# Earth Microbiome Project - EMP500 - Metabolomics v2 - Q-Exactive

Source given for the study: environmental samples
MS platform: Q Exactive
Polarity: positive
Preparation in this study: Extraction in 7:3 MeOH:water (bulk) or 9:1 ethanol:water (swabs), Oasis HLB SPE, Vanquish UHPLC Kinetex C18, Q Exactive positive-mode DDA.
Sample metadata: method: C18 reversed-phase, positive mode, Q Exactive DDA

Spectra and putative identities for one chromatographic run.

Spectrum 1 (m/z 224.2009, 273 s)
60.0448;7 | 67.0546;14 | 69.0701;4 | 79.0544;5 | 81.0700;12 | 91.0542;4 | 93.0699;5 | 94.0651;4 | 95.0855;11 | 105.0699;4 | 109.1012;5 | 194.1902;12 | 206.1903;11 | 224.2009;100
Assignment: Composition C14H26NO+; not identified further. Estimated probability 1.00.

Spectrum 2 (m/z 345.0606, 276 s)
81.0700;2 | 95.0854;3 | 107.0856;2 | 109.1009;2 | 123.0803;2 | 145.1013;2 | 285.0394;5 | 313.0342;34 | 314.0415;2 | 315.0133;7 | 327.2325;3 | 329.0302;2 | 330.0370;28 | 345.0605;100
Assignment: Composition C17H13O8+; not identified further. Estimated probability 1.00.

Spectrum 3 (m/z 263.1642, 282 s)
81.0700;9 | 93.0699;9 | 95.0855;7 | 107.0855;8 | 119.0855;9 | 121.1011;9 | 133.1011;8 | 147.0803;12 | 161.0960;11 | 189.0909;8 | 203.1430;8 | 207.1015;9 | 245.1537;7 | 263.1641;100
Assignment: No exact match. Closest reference: 4-hydroxy-6-[2-(2-methyl-1,2,4a,5,6,7,8,8a-octahydronaphthalen-1-yl)ethyl]oxan-2-one, CC1C=CC2CCCCC2C1CCC1CC(O)CC(=O)O1 ([M+H]+ 293.2111), shifted by -30.0470 (-C2H6). (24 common, 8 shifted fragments) Ion C16H23O3+, neutral C16H22O3. The scaffold is a hypothesis.

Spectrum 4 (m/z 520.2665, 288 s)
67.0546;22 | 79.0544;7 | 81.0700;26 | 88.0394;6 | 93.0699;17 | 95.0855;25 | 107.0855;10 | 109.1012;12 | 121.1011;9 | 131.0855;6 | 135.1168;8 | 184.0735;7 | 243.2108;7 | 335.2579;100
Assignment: Composition C24H43NO9P+; not identified further. Likely class: Glycerophospholipids. Estimated probability 0.99.

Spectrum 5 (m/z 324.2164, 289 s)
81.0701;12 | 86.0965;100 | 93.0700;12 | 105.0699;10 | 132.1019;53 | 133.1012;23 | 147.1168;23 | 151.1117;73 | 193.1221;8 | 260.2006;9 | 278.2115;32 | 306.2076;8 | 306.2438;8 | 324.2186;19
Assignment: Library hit: JA-L-Ile; C18H29NO4; [M+H]+; CCC=CCC1C(=O)CCC1CC(=O)NC(C(=O)O)C(C)CC. Stereochemistry is not determined.

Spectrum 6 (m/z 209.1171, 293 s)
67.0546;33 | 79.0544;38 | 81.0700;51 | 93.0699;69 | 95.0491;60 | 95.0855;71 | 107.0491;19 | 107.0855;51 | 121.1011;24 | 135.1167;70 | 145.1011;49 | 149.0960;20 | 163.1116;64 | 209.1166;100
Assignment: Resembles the [M+H-H2O]+ spectrum of FA 18:3;O2 (m/z 293.2111); the precursor differs by -C6H12. 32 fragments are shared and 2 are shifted. Ion formula C12H17O3+. The formula is firmer than the structure.

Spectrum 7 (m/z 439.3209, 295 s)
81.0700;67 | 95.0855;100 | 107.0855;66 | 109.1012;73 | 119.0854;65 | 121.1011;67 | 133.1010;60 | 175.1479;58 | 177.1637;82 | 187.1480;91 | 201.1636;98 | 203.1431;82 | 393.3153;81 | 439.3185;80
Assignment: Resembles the [M+H-H2O]+ spectrum of 3-Hydroxy-11-ursen-28,13-olide (CC1CCC23CCC4(C)C5(C)CCC6C(C)(C)C(O)CCC6(C)C5C=CC4(OC2=O)C3C1C, m/z 437.3414); the precursor differs by +O -CH2. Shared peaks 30, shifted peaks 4. Ion formula C29H43O3+. The link is tentative.

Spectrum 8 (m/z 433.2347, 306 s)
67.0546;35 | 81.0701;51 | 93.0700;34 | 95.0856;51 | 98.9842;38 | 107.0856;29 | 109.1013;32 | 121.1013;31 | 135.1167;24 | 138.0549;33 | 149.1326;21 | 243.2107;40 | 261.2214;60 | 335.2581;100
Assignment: Likely formula C21H37O7P ([M+H]+, ion C21H38O7P+). Likely class: Glycerophospholipids. Estimated probability 0.91.

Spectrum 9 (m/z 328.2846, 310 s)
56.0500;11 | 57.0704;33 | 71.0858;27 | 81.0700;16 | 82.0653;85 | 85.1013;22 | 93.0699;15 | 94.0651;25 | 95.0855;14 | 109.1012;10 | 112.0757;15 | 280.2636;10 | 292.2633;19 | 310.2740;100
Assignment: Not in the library, but it fragments like SPB 17:1;O2 offset by +42.0106 = +C2H2O. (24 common, 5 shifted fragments) Likely C19H37NO3, observed as [M+H]+. The link is tentative.

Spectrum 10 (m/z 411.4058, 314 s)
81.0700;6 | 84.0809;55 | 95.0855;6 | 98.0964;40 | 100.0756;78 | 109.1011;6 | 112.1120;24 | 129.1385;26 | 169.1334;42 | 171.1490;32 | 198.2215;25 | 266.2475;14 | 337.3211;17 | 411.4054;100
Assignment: Likely formula C24H50N4O ([M+H]+, ion C24H51N4O+). Estimated probability 0.95.
Ranked candidates for C24H50N4O [M+H]+: 8-undecyl-1,5,9,13-tetrazacycloheptadecan-6-one, CCCCCCCCCCCC1CC(=O)NCCCNCCCCNCCCN1 0.12; not listed 0.88

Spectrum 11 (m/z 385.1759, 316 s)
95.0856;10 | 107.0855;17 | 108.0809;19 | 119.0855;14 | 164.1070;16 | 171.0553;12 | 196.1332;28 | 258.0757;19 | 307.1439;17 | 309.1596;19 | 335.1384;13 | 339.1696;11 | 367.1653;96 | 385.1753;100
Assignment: Likely formula C21H24N2O5 ([M+H]+, ion C21H25N2O5+). Estimated probability 0.91.

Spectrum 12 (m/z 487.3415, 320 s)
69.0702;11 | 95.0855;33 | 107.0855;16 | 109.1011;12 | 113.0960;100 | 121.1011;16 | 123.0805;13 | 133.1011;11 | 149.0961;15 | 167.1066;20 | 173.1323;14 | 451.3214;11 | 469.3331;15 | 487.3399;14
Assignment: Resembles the [M+H]+ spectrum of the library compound (CC1(C(=O)O)CCC2(C)CCC3(C)C(=C2C1)CC(=O)C1C2(C)CCC(=O)C(C)(C)C2CCC13C, m/z 469.3312); the precursor differs by +H2O. (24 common, 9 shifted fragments) Ion formula C30H47O5+. The scaffold is a hypothesis.

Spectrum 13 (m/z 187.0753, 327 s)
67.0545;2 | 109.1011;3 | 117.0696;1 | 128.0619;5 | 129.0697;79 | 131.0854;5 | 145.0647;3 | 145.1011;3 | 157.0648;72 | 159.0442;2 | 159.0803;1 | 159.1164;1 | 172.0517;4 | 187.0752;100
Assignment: Composition C12H11O2+; not identified further. Estimated probability 1.00.

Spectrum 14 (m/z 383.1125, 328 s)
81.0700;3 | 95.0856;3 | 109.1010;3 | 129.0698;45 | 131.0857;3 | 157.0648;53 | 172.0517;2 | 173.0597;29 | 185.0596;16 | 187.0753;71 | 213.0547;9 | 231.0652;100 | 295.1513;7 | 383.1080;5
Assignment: Composition C21H19O7+; not identified further. Likely class: Lignan lactones. Estimated probability 0.99.

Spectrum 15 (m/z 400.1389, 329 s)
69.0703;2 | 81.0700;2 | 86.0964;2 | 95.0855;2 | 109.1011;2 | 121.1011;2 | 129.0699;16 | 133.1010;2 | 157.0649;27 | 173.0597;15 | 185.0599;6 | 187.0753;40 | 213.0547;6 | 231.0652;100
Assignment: Composition C21H22NO7+; not identified further. Estimated probability 1.00.

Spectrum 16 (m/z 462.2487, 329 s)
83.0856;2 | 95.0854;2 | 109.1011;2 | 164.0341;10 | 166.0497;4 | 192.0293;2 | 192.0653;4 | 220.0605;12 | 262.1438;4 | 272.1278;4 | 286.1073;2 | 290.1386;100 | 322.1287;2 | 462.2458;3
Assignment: Ion formula probably C25H36NO7+. Estimated probability 0.53.

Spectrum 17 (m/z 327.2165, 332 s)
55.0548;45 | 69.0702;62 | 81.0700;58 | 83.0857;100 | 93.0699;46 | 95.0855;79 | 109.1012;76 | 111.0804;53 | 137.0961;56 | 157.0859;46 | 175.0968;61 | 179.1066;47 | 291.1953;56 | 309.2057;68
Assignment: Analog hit: FA 18:3;O | [M+H]+ | delta +31.9898 | +O2. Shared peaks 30, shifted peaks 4. Ion C18H31O5+, neutral C18H30O5. Treat the relationship as a lead only.

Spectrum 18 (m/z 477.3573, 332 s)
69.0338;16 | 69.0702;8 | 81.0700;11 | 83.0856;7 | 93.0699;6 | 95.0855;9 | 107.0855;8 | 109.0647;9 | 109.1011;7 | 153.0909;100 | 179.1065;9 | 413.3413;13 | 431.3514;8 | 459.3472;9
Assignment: Composition C29H49O5+; not identified further. Estimated probability 0.92.

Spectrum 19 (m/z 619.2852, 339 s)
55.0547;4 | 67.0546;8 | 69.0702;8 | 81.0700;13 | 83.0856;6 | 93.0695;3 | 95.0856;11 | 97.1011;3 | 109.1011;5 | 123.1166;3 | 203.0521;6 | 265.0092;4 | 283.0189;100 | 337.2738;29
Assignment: Lipid LPI 18:2 (C27H49O12P, [M+Na]+); chains and positions are not fixed. Estimated probability 0.90.

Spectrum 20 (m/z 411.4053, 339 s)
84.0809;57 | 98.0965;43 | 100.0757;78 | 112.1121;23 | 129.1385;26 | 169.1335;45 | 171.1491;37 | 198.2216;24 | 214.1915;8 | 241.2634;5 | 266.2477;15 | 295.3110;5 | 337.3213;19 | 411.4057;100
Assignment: Likely formula C24H50N4O ([M+H]+, ion C24H51N4O+). Estimated probability 0.97.
Ranked candidates for C24H50N4O [M+H]+: 8-undecyl-1,5,9,13-tetrazacycloheptadecan-6-one, CCCCCCCCCCCC1CC(=O)NCCCNCCCCNCCCN1 0.18; not listed 0.82
